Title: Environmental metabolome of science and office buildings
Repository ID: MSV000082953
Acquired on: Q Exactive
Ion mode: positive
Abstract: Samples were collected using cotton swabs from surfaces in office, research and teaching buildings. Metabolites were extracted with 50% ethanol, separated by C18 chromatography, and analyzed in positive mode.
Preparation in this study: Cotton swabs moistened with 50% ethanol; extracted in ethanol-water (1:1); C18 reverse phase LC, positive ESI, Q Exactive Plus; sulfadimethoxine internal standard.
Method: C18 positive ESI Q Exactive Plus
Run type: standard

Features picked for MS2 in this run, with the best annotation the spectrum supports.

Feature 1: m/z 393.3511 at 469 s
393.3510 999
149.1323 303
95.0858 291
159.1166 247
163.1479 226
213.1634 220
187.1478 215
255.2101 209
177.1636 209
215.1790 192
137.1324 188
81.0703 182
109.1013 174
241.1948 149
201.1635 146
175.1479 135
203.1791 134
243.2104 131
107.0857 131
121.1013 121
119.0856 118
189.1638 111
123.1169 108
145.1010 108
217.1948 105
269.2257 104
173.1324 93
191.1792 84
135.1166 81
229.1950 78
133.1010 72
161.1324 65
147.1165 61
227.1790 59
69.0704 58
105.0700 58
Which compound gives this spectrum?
Ion formula C29H45+; adduct and structure open.
Annotated peaks: 393.3510 C29H45+ (precursor); 269.2257 C20H29+; 255.2101 C19H27+; 243.2104 C18H27+; 241.1948 C18H25+; 229.1950 C17H25+; 227.1790 C17H23+; 217.1948 C16H25+; 215.1790 C16H23+; 213.1634 C16H21+; 203.1791 C15H23+; 201.1635 C15H21+; 191.1792 C14H23+; 189.1638 C14H21+; 187.1478 C14H19+; 177.1636 C13H21+; 175.1479 C13H19+; 173.1324 C13H17+; 163.1479 C12H19+; 161.1324 C12H17+; 159.1166 C12H15+; 149.1323 C11H17+; 147.1165 C11H15+; 145.1010 C11H13+; 137.1324 C10H17+; 135.1166 C10H15+; 133.1010 C10H13+; 123.1169 C9H15+; 121.1013 C9H13+; 119.0856 C9H11+; 109.1013 C8H13+; 107.0857 C8H11+; 105.0700 C8H9+; 95.0858 C7H11+; 81.0703 C6H9+; 69.0704 C5H9+

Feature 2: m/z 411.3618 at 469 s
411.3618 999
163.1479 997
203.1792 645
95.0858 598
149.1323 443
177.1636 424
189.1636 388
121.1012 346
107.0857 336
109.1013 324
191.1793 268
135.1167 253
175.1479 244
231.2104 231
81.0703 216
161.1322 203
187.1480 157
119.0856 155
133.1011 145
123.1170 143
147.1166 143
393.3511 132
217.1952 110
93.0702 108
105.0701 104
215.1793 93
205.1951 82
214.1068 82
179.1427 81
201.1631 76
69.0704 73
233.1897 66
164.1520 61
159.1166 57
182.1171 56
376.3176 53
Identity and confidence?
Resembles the [M+H-H2O]+ spectrum of Katonic acid methyl ester (COC(=O)C1(C)CCC2(C)CCC3(C)C(=CCC4C5(C)CCC(O)C(C)(C)C5CCC43C)C2C1, m/z 453.3727); the precursor differs by -C2H2O. Ion formula C29H47O+. The link is tentative.
Annotated peaks: 411.3618 C29H47O+ (precursor); 393.3511 C29H45+ (loss of H2O); 233.1897 C16H25O+; 231.2104 C17H27+; 217.1952 C16H25+; 215.1793 C16H23+; 205.1951 C15H25+; 203.1792 C15H23+; 191.1793 C14H23+; 189.1636 C14H21+; 187.1480 C14H19+; 177.1636 C13H21+; 175.1479 C13H19+; 163.1479 C12H19+; 161.1322 C12H17+; 159.1166 C12H15+; 149.1323 C11H17+; 147.1166 C11H15+; 135.1167 C10H15+; 133.1011 C10H13+; 123.1170 C9H15+; 121.1012 C9H13+; 119.0856 C9H11+; 109.1013 C8H13+; 107.0857 C8H11+; 105.0701 C8H9+; 95.0858 C7H11+; 93.0702 C7H9+; 81.0703 C6H9+; 69.0704 C5H9+

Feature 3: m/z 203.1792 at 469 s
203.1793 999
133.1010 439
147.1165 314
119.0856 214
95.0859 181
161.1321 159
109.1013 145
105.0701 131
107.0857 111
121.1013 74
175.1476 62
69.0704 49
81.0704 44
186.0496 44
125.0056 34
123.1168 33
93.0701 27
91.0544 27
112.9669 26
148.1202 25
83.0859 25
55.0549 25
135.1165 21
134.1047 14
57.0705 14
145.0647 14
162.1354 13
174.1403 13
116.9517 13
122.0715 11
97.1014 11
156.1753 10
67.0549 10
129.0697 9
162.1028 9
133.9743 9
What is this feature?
Ion formula C15H23+; adduct and structure open.
Annotated peaks: 203.1793 C15H23+ (precursor); 175.1476 C13H19+ (loss of C2H4); 161.1321 C12H17+ (loss of C3H6); 147.1165 C11H15+ (loss of C4H8); 135.1165 C10H15+ (loss of C5H8); 133.1010 C10H13+ (loss of C5H10); 123.1168 C9H15+ (loss of C6H8); 121.1013 C9H13+ (loss of C6H10); 119.0856 C9H11+ (loss of C6H12); 109.1013 C8H13+ (loss of C7H10); 107.0857 C8H11+ (loss of C7H12); 105.0701 C8H9+ (loss of C7H14); 95.0859 C7H11+; 93.0701 C7H9+; 91.0544 C7H7+; 83.0859 C6H11+; 81.0704 C6H9+; 69.0704 C5H9+; 55.0549 C4H7+

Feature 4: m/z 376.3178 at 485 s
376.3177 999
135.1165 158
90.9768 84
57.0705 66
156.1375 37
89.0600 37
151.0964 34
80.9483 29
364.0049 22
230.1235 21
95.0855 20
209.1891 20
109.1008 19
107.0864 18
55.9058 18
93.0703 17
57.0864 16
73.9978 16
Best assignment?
Ion formula C22H43NNaO2+; adduct and structure open. Another ion of the same compound would help confirm this.
Annotated peaks: 376.3177 C22H43NNaO2+ (precursor); 135.1165 C10H15+; 109.1008 C8H13+; 107.0864 C8H11+; 95.0855 C7H11+; 93.0703 C7H9+; 57.0705 C4H9+

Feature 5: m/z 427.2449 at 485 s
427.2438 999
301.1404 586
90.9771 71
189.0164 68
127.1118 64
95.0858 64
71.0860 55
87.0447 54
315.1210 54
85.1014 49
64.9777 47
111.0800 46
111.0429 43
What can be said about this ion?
C24H36NaO5+; most likely C24H36O5 as [M+Na]+. No structure assigned. Likely class: Benzene and substituted derivatives.
Annotated peaks: 427.2438 C24H36NaO5+ (precursor); 315.1210 C16H20NaO5+; 301.1404 C16H22NaO4+; 189.0164 C8H6NaO4+; 127.1118 C8H15O+; 111.0800 C7H11O+; 95.0858 C7H11+; 87.0447 C4H7O2+; 85.1014 C6H13+; 71.0860 C5H11+
Possible structures for C24H36O5 [M+Na]+ (probability): 2-O-octanoyl 1-O-octyl benzene-1,2-dicarboxylate, CCCCCCCCOC(=O)c1ccccc1C(=O)OC(=O)CCCCCCC (28%); other (72%)

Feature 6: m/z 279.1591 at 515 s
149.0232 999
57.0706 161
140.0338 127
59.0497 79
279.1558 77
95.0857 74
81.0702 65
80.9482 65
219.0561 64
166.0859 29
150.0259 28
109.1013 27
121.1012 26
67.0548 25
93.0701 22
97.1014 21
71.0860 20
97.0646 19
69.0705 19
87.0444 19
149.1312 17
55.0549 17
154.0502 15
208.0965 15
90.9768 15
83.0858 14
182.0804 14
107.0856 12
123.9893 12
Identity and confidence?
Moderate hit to Dibutyl phthalate, C(CC)COC(=O)c1ccccc1C(=O)OCCCC; C16H22O4 as [M+H]+. The formula is firmer than the structure. Could also be O=C1CCC2(CC1)OOC1(O2)C2CC3CC(C2)CC1C3. Compound class: Benzenoids / Benzene and substituted derivatives.
Annotated peaks: 149.0232 C8H5O3+; 121.1012 C9H13+; 109.1013 C8H13+; 95.0857 C7H11+; 81.0702 C6H9+; 69.0705 C5H9+; 67.0548 C5H7+; 57.0706 C4H9+; 55.0549 C4H7+

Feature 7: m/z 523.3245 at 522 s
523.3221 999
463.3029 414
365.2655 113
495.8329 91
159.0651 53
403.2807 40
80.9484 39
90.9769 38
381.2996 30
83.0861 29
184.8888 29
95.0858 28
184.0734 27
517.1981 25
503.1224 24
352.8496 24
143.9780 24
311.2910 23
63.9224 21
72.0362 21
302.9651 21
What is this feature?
C27H48NaO8+; most likely C27H48O8 as [M+Na]+. No structure assigned.
Annotated peaks: 523.3221 C27H48NaO8+ (precursor); 463.3029 C25H44NaO6+ (loss of C2H4O2); 365.2655 C20H38NaO4+; 159.0651 C7H11O4+; 95.0858 C7H11+; 83.0861 C6H11+
Possible structures for C27H48O8 [M+Na]+ (probability): 2,3-diacetyloxypropyl 12-acetyloxyoctadecanoate, CCCCCCC(CCCCCCCCCCC(=O)OCC(COC(C)=O)OC(C)=O)OC(C)=O (19%); 1,3-diacetyloxypropan-2-yl 10-acetyloxyoctadecanoate, CCCCCCCCC(CCCCCCCCC(=O)OC(COC(C)=O)COC(C)=O)OC(C)=O (4%); CCCCCCCC(CCCCCCCCCC(=O)OCC(COC(C)=O)OC(C)=O)OC(C)=O (4%); 1,3-diacetyloxypropan-2-yl 12-acetyloxyoctadecanoate, CCCCCCC(CCCCCCCCCCC(=O)OC(COC(C)=O)COC(C)=O)OC(C)=O (4%); 1,3-diacetyloxypropan-2-yl 9-acetyloxyoctadecanoate, CCCCCCCCCC(CCCCCCCC(=O)OC(COC(C)=O)COC(C)=O)OC(C)=O (4%); other (65%)

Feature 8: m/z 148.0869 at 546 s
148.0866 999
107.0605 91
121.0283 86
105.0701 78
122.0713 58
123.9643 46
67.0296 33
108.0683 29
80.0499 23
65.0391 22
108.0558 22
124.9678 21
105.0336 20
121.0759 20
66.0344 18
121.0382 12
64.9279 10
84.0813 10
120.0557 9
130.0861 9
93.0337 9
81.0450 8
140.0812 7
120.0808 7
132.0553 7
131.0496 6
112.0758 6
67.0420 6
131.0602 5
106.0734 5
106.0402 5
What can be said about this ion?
Ion formula C8H10N3+; adduct and structure open.
Annotated peaks: 148.0866 C8H10N3+ (precursor); 132.0553 C7H6N3+ (loss of CH4); 131.0602 C8H7N2+ (loss of NH3); 122.0713 C6H8N3+ (loss of C2H2); 121.0759 C7H9N2+ (loss of HCN); 120.0557 C6H6N3+ (loss of C2H4); 108.0683 C6H8N2+•; 108.0558 C5H6N3+ (loss of C3H4); 107.0605 C6H7N2+ (loss of C2H3N); 106.0402 C5H4N3+ (loss of C3H6); 81.0450 C4H5N2+ (loss of C4H5N); 80.0499 C5H6N+ (loss of C3H4N2); 67.0296 C3H3N2+ (loss of C5H7N); 66.0344 C4H4N+ (loss of C4H6N2); 65.0391 C5H5+ (loss of C3H5N3)

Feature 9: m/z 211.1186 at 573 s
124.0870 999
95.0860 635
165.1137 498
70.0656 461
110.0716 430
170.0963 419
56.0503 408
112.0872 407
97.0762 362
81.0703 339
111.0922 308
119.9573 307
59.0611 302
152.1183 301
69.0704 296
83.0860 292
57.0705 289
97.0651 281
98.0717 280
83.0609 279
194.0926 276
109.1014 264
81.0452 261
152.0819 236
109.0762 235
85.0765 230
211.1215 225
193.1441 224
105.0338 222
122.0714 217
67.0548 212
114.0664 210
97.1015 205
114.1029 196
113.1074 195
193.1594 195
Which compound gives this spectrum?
Tentative composition C9H15N4O2+.
Annotated peaks: 211.1215 C9H15N4O2+ (precursor); 194.0926 C9H12N3O2+ (loss of NH3); 165.1137 C8H13N4+ (loss of CH2O2); 152.1183 C8H14N3+ (loss of CHNO2); 152.0819 C7H10N3O+ (loss of C2H5NO); 124.0870 C6H10N3+ (loss of C3H5NO2); 122.0714 C6H8N3+ (loss of C3H7NO2); 114.1029 C5H12N3+ (loss of C4H3NO2); 114.0664 C4H8N3O+ (loss of C5H7NO); 113.1074 C6H13N2+ (loss of C3H2N2O2); 112.0872 C5H10N3+ (loss of C4H5NO2); 111.0922 C6H11N2+; 110.0716 C5H8N3+; 109.0762 C6H9N2+; 105.0338 C7H5O+; 98.0717 C4H8N3+; 97.1015 C7H13+; 97.0762 C5H9N2+; 97.0651 C6H9O+; 95.0860 C7H11+; 85.0765 C4H9N2+; 83.0860 C6H11+; 83.0609 C4H7N2+; 81.0703 C6H9+; 81.0452 C4H5N2+; 70.0656 C4H8N+; 69.0704 C5H9+; 67.0548 C5H7+; 59.0611 C2H7N2+; 57.0705 C4H9+; 56.0503 C3H6N+

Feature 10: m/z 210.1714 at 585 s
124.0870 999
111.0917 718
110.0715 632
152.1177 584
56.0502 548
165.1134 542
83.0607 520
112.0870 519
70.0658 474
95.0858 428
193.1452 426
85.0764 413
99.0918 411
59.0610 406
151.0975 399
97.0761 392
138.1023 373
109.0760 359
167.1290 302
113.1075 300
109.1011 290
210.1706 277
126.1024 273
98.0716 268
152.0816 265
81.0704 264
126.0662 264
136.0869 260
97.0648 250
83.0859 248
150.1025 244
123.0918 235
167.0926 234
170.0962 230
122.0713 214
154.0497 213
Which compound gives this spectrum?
Formula only (level 4): C10H19N5, [M+H]+.
Annotated peaks: 210.1706 C10H20N5+ (precursor); 193.1452 C10H17N4+ (loss of NH3); 167.1290 C8H15N4+ (loss of C2H5N); 165.1134 C8H13N4+ (loss of C2H7N); 152.1177 C8H14N3+ (loss of C2H6N2); 151.0975 C7H11N4+ (loss of C3H9N); 150.1025 C8H12N3+ (loss of C2H8N2); 138.1023 C7H12N3+ (loss of C3H8N2); 136.0869 C7H10N3+ (loss of C3H10N2); 126.1024 C6H12N3+ (loss of C4H8N2); 124.0870 C6H10N3+ (loss of C4H10N2); 123.0918 C7H11N2+ (loss of C3H9N3); 122.0713 C6H8N3+ (loss of C4H12N2); 113.1075 C6H13N2+ (loss of C4H7N3); 112.0870 C5H10N3+ (loss of C5H10N2); 111.0917 C6H11N2+ (loss of C4H9N3); 110.0715 C5H8N3+; 109.0760 C6H9N2+; 99.0918 C5H11N2+; 98.0716 C4H8N3+; 97.0761 C5H9N2+; 95.0858 C7H11+; 85.0764 C4H9N2+; 83.0859 C6H11+; 83.0607 C4H7N2+; 81.0704 C6H9+; 70.0658 C4H8N+; 59.0610 C2H7N2+; 56.0502 C3H6N+

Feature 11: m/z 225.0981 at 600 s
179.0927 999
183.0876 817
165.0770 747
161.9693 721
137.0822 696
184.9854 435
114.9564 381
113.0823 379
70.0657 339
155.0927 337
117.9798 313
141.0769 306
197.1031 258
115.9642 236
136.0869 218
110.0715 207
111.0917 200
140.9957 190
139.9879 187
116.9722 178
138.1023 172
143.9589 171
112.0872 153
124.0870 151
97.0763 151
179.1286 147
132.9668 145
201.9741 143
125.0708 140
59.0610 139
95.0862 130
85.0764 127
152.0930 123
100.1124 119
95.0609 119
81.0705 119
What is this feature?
C9H13N4O3+; most likely C9H12N4O3 as [M+H]+. No structure assigned.
Annotated peaks: 197.1031 C8H13N4O2+ (loss of CO); 183.0876 C7H11N4O2+ (loss of C2H2O); 179.0927 C8H11N4O+ (loss of CH2O2); 165.0770 C7H9N4O+ (loss of C2H4O2); 155.0927 C6H11N4O+ (loss of C3H2O2); 141.0769 C5H9N4O+ (loss of C4H4O2); 138.1023 C7H12N3+ (loss of C2HNO3); 137.0822 C6H9N4+ (loss of C3H4O3); 136.0869 C7H10N3+ (loss of C2H3NO3); 125.0708 C6H9N2O+; 124.0870 C6H10N3+; 113.0823 C4H9N4+; 112.0872 C5H10N3+; 111.0917 C6H11N2+; 110.0715 C5H8N3+; 97.0763 C5H9N2+; 95.0862 C7H11+; 95.0609 C5H7N2+; 85.0764 C4H9N2+; 81.0705 C6H9+; 70.0657 C4H8N+; 59.0610 C2H7N2+

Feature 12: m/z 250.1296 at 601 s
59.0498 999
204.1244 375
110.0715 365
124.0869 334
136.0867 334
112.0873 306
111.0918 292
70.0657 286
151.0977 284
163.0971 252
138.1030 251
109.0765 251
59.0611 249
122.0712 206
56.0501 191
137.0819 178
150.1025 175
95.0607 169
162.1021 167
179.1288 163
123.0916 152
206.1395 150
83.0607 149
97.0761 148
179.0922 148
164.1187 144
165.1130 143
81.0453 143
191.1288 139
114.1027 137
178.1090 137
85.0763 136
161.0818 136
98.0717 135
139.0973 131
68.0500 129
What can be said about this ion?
Tentative composition C11H16N5O2+.
Annotated peaks: 206.1395 C10H16N5+ (loss of CO2); 204.1244 C10H14N5+ (loss of CH2O2); 191.1288 C10H15N4+ (loss of CHNO2); 179.1288 C9H15N4+ (loss of C2HNO2); 179.0922 C8H11N4O+ (loss of C3H5NO); 178.1090 C8H12N5+ (loss of C3H4O2); 165.1130 C8H13N4+ (loss of C3H3NO2); 164.1187 C9H14N3+ (loss of C2H2N2O2); 163.0971 C8H11N4+ (loss of C3H5NO2); 162.1021 C9H12N3+ (loss of C2H4N2O2); 161.0818 C8H9N4+ (loss of C3H7NO2); 151.0977 C7H11N4+ (loss of C4H5NO2); 150.1025 C8H12N3+; 139.0973 C6H11N4+; 138.1030 C7H12N3+; 137.0819 C6H9N4+; 136.0867 C7H10N3+; 124.0869 C6H10N3+; 123.0916 C7H11N2+; 122.0712 C6H8N3+; 114.1027 C5H12N3+; 112.0873 C5H10N3+; 111.0918 C6H11N2+; 110.0715 C5H8N3+; 109.0765 C6H9N2+; 98.0717 C4H8N3+; 97.0761 C5H9N2+; 95.0607 C5H7N2+; 85.0763 C4H9N2+; 83.0607 C4H7N2+; 81.0453 C4H5N2+; 70.0657 C4H8N+; 68.0500 C4H6N+; 59.0611 C2H7N2+; 59.0498 C3H7O+; 56.0501 C3H6N+

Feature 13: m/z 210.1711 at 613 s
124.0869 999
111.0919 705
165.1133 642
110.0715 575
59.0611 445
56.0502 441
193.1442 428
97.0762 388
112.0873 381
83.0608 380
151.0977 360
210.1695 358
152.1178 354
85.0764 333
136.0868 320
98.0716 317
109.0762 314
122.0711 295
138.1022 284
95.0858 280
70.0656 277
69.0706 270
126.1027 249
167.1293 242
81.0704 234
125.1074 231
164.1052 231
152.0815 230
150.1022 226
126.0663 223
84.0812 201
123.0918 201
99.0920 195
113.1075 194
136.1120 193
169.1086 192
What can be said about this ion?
Tentative composition C10H20N5+.
Annotated peaks: 210.1695 C10H20N5+ (precursor); 193.1442 C10H17N4+ (loss of NH3); 167.1293 C8H15N4+ (loss of C2H5N); 165.1133 C8H13N4+ (loss of C2H7N); 164.1052 C8H12N4+•; 152.1178 C8H14N3+ (loss of C2H6N2); 151.0977 C7H11N4+ (loss of C3H9N); 150.1022 C8H12N3+ (loss of C2H8N2); 138.1022 C7H12N3+ (loss of C3H8N2); 136.0868 C7H10N3+ (loss of C3H10N2); 126.1027 C6H12N3+ (loss of C4H8N2); 125.1074 C7H13N2+ (loss of C3H7N3); 124.0869 C6H10N3+ (loss of C4H10N2); 123.0918 C7H11N2+ (loss of C3H9N3); 122.0711 C6H8N3+ (loss of C4H12N2); 113.1075 C6H13N2+ (loss of C4H7N3); 112.0873 C5H10N3+ (loss of C5H10N2); 111.0919 C6H11N2+ (loss of C4H9N3); 110.0715 C5H8N3+; 109.0762 C6H9N2+; 99.0920 C5H11N2+; 98.0716 C4H8N3+; 97.0762 C5H9N2+; 95.0858 C7H11+; 85.0764 C4H9N2+; 84.0812 C5H10N+; 83.0608 C4H7N2+; 81.0704 C6H9+; 70.0656 C4H8N+; 69.0706 C5H9+; 59.0611 C2H7N2+; 56.0502 C3H6N+

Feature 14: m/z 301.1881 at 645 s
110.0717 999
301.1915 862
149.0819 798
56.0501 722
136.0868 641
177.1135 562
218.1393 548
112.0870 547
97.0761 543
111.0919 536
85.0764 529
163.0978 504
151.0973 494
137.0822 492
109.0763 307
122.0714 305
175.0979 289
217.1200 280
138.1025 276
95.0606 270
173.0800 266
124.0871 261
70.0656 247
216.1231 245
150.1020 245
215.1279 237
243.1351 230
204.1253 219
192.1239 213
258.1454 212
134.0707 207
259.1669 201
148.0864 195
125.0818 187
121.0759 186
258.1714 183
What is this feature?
C14H21N8+; most likely C14H20N8 as [M+H]+. No structure assigned.
Annotated peaks: 301.1915 C14H21N8+ (precursor); 259.1669 C13H19N6+ (loss of CH2N2); 243.1351 C12H15N6+ (loss of C2H6N2); 217.1200 C10H13N6+ (loss of C4H8N2); 204.1253 C10H14N5+ (loss of C4H7N3); 192.1239 C9H14N5+; 175.0979 C9H11N4+; 163.0978 C8H11N4+; 151.0973 C7H11N4+; 150.1020 C8H12N3+; 149.0819 C7H9N4+; 148.0864 C8H10N3+; 138.1025 C7H12N3+; 137.0822 C6H9N4+; 136.0868 C7H10N3+; 134.0707 C7H8N3+; 125.0818 C5H9N4+; 124.0871 C6H10N3+; 122.0714 C6H8N3+; 121.0759 C7H9N2+; 112.0870 C5H10N3+; 111.0919 C6H11N2+; 110.0717 C5H8N3+; 109.0763 C6H9N2+; 97.0761 C5H9N2+; 95.0606 C5H7N2+; 85.0764 C4H9N2+; 70.0656 C4H8N+; 56.0501 C3H6N+

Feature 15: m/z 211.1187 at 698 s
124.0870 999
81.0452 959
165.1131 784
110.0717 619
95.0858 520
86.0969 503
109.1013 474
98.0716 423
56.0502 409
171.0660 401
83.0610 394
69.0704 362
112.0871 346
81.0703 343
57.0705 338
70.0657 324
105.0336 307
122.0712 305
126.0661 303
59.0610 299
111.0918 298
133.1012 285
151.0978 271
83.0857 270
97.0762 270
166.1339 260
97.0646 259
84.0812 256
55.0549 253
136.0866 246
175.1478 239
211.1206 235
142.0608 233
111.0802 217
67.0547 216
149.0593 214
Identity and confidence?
Tentative composition C9H15N4O2+.
Annotated peaks: 211.1206 C9H15N4O2+ (precursor); 165.1131 C8H13N4+ (loss of CH2O2); 151.0978 C7H11N4+ (loss of C2H4O2); 142.0608 C5H8N3O2+ (loss of C4H7N); 136.0866 C7H10N3+ (loss of C2H5NO2); 126.0661 C5H8N3O+ (loss of C4H7NO); 124.0870 C6H10N3+ (loss of C3H5NO2); 122.0712 C6H8N3+ (loss of C3H7NO2); 112.0871 C5H10N3+ (loss of C4H5NO2); 111.0918 C6H11N2+; 111.0802 C7H11O+; 110.0717 C5H8N3+; 105.0336 C7H5O+; 98.0716 C4H8N3+; 97.0762 C5H9N2+; 97.0646 C6H9O+; 95.0858 C7H11+; 86.0969 C5H12N+; 84.0812 C5H10N+; 83.0857 C6H11+; 83.0610 C4H7N2+; 81.0703 C6H9+; 81.0452 C4H5N2+; 70.0657 C4H8N+; 69.0704 C5H9+; 67.0547 C5H7+; 59.0610 C2H7N2+; 57.0705 C4H9+; 56.0502 C3H6N+; 55.0549 C4H7+
